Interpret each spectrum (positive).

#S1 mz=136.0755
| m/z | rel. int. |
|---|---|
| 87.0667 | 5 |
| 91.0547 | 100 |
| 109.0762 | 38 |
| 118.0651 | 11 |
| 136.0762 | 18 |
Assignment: The ion is C8H10NO+. Retention time: 411 s.

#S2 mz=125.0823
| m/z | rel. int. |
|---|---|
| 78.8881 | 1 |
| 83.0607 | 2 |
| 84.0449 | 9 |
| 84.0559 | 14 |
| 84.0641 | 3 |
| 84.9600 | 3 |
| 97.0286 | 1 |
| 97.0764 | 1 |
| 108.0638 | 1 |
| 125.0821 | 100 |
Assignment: The ion is C5H9N4+. Class: Diazines. Retention time: 418 s.

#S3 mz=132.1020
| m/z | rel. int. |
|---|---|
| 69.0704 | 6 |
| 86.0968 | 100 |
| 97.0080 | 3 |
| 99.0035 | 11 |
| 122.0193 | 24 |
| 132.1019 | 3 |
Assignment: C6H14NO2+; most likely C6H13NO2 as [M+H]+. No structure assigned. Class: Carboxylic acids and derivatives. Retention time: 422 s.
Chance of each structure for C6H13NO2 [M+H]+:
Leucine, CC(C)CC(N)C(=O)O, p=30%
Isoleucine, CCC(C)C(N)C(=O)O, p=13%
Norleucine, CCCCC(N)C(=O)O, p=3%
other, p=54%

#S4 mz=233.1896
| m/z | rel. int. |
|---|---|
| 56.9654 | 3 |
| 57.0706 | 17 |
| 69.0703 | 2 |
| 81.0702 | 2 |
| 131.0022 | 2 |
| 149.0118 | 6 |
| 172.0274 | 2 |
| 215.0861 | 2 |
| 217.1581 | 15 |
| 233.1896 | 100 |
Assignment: The ion is C16H25O+. Retention time: 423 s.
Chance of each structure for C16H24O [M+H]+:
1-(3,5-ditert-butylphenyl)ethanone, CC(=O)c1cc(C(C)(C)C)cc(C(C)(C)C)c1, p=8%
2,6-ditert-butyl-4-ethenylphenol, C=Cc1cc(C(C)(C)C)c(O)c(C(C)(C)C)c1, p=8%
other, p=84%

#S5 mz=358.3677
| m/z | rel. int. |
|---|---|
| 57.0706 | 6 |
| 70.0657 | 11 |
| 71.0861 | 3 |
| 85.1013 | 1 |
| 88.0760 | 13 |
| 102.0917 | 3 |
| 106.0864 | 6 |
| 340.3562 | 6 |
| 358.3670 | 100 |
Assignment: The ion is C22H48NO2+. Retention time: 429 s.

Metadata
Mass spectrometer: Q Exactive Plus
Method: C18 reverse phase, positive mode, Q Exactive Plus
State: OK
Extract: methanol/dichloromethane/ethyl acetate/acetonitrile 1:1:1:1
Setting: city: Harrah
Material: backyard soil
Data set: Universtiy of Oklahoma USA soils 2019
MassIVE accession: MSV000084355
